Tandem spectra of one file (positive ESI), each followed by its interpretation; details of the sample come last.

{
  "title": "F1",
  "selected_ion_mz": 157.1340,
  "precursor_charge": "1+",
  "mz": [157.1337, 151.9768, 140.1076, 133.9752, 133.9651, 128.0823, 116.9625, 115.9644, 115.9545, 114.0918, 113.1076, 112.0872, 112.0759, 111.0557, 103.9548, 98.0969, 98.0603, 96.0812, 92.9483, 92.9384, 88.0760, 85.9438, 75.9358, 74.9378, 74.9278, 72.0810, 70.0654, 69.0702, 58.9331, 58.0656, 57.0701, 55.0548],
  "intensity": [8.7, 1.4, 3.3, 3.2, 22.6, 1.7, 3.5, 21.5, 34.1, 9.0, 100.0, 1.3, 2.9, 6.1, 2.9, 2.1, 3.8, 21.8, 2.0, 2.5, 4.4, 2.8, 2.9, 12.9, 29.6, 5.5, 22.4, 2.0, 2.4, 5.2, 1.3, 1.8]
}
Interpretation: Ion formula C8H17N2O+; adduct and structure open. Confidence 0.95. tR 5.7 min. CE 40.
Fragment ions: 157.1337 precursor; 114.0918 C6H12NO+ (loss of C2H5N); 113.1076 C6H13N2+ (loss of C2H4O); 96.0812 C6H10N+ (loss of C2H7NO); 88.0760 C4H10NO+ (loss of C4H7N); 72.0810 C4H10N+ (loss of C4H7NO); 70.0654 C4H8N+ (loss of C4H9NO); 58.0656 C3H8N+ (loss of C5H9NO)

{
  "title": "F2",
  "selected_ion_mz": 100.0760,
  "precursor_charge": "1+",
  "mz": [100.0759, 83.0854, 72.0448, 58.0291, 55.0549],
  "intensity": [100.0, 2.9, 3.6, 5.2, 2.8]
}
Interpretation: Ion formula C5H10NO+; adduct and structure open. Confidence 0.99. tR 5.7 min. CE 40.
Fragment ions: 100.0759 precursor; 72.0448 C3H6NO+ (loss of C2H4); 58.0291 C2H4NO+ (loss of C3H6); 55.0549 C4H7+ (loss of CH3NO)

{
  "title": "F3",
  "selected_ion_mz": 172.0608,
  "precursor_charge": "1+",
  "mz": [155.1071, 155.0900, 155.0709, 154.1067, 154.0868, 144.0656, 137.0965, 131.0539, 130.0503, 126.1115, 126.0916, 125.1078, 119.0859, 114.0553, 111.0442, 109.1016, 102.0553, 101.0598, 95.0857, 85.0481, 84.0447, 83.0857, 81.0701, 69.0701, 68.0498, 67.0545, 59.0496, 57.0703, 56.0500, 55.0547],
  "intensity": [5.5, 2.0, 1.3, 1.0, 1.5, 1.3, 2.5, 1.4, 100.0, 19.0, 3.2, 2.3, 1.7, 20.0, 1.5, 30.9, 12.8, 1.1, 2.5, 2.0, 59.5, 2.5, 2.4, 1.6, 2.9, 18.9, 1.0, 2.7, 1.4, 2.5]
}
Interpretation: Ion formula C7H10NO4+; adduct and structure open. Confidence 1.00. tR 5.7 min. CE 40.
Fragment ions: 130.0503 C5H8NO3+ (loss of C2H2O); 114.0553 C5H8NO2+ (loss of C2H2O2); 102.0553 C4H8NO2+ (loss of C3H2O2); 84.0447 C4H6NO+ (loss of C3H4O3); 67.0545 C5H7+

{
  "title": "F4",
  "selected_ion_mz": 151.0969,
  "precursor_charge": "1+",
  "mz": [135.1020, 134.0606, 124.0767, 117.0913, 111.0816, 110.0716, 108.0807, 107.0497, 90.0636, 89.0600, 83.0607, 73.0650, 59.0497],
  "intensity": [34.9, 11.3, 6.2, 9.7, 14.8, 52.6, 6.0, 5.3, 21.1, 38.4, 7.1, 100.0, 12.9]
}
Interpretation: Ion formula C6H15O4+; adduct and structure open. Class: Organooxygen compounds. Confidence 0.98. tR 5.7 min. CE 40.
Fragment ions: 89.0600 C4H9O2+ (loss of C2H6O2); 73.0650 C4H9O+ (loss of C2H6O3); 59.0497 C3H7O+ (loss of C3H8O3)

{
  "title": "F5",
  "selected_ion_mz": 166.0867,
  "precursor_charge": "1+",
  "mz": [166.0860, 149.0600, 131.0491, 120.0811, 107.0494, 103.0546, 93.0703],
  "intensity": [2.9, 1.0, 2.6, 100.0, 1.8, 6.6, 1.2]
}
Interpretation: Ion formula C9H12NO2+; adduct and structure open. Class: Carboxylic acids and derivatives. Confidence 1.00. tR 5.7 min. CE 40.
Fragment ions: 166.0860 precursor; 120.0811 C8H10N+ (loss of CH2O2); 103.0546 C8H7+ (loss of CH5NO2)

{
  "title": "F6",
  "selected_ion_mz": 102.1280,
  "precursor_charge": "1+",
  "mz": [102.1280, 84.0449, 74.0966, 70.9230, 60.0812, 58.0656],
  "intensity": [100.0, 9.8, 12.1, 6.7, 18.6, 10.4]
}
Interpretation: Ion formula C6H16N+; adduct and structure open. Class: Organonitrogen compounds. Confidence 1.00. tR 5.7 min. CE 40.
Fragment ions: 102.1280 precursor; 74.0966 C4H12N+ (loss of C2H4); 60.0812 C3H10N+ (loss of C3H6); 58.0656 C3H8N+ (loss of C3H8)

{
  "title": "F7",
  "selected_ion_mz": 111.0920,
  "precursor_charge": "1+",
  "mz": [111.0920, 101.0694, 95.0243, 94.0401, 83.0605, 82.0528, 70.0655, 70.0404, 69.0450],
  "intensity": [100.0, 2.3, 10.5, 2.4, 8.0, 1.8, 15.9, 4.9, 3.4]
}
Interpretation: Ion formula C6H11N2+; adduct and structure open. Confidence 1.00. tR 5.7 min. CE 40.
Fragment ions: 111.0920 precursor; 83.0605 C4H7N2+ (loss of C2H4); 70.0655 C4H8N+ (loss of C2H3N); 69.0450 C3H5N2+ (loss of C3H6)

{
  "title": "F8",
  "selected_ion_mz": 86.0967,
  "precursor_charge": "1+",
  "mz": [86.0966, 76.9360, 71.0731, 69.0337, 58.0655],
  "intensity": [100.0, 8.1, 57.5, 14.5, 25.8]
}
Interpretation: Ion formula C5H12N+; adduct and structure open. Class: Organonitrogen compounds. Possibly formed in the source. Confidence 1.00. tR 5.7 min. CE 40.
Fragment ions: 86.0966 precursor; 58.0655 C3H8N+ (loss of C2H4)

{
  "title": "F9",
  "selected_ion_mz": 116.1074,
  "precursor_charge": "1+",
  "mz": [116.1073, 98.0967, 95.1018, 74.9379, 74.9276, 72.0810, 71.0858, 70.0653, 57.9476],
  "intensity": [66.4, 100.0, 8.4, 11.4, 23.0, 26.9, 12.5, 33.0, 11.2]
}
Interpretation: Ion formula C6H14NO+; adduct and structure open. Confidence 1.00. tR 5.7 min. CE 40.
Fragment ions: 116.1073 precursor; 98.0967 C6H12N+ (loss of H2O); 72.0810 C4H10N+ (loss of C2H4O); 71.0858 C5H11+ (loss of CH3NO); 70.0653 C4H8N+ (loss of C2H6O)

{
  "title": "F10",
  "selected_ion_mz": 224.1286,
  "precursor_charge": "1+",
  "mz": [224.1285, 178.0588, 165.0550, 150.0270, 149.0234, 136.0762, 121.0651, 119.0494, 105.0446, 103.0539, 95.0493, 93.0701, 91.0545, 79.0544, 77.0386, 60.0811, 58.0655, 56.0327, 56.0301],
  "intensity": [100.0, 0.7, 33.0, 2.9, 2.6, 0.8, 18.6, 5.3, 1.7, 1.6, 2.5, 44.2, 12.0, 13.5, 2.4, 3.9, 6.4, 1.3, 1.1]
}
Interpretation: Ion formula C12H18NO3+; adduct and structure open. Confidence 1.00. tR 5.7 min. CE 40.
Fragment ions: 224.1285 precursor; 165.0550 C9H9O3+ (loss of C3H9N); 121.0651 C8H9O+; 119.0494 C8H7O+; 95.0493 C6H7O+; 93.0701 C7H9+; 91.0545 C7H7+; 79.0544 C6H7+; 77.0386 C6H5+; 60.0811 C3H10N+; 58.0655 C3H8N+
Possible structures for C12H18NO3 [M]+ (probability): 10% tyrosine betaine, C[N+](C)(C)C(Cc1ccc(O)cc1)C(=O)O; 5% C[N+](C)(C)CC(OC(=O)O)c1ccccc1 (in silico); 85% other

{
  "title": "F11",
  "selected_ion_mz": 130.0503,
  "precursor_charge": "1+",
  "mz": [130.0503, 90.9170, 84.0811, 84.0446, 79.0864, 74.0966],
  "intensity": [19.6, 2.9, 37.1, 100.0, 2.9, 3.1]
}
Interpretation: Ion formula C5H8NO3+; adduct and structure open. Possibly formed in the source. Confidence 1.00. tR 5.7 min. CE 40.
Fragment ions: 130.0503 precursor; 84.0446 C4H6NO+ (loss of CH2O2)

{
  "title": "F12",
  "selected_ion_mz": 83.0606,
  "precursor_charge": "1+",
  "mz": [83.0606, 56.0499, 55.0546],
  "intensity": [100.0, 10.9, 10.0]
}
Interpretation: Ion C4H7N2+, likely [M+H]+ of C4H6N2; structure open. Confidence 0.93. tR 5.7 min. CE 40.
Fragment ions: 83.0606 precursor; 56.0499 C3H6N+ (loss of HCN)
Possible structures for C4H6N2 [M+H]+ (probability): 19% Fomepizole, Cc1cn[nH]c1; 5% 4-methylimidazole, Cc1cnc[nH]1; 4% N-methylpyrazole, Cn1cccn1; 3% 5-methyl-1H-pyrazole, Cc1ccn[nH]1; 3% 1-Methylimidazole, Cn1ccnc1; 66% other

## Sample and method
Acquired on: Thermo Q Exactive HF-X Orbitrap
Study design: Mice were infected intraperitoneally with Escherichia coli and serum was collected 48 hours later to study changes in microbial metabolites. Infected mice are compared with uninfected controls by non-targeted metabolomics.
Run type: pooled QC
Method: positive ion data-dependent MS/MS
Run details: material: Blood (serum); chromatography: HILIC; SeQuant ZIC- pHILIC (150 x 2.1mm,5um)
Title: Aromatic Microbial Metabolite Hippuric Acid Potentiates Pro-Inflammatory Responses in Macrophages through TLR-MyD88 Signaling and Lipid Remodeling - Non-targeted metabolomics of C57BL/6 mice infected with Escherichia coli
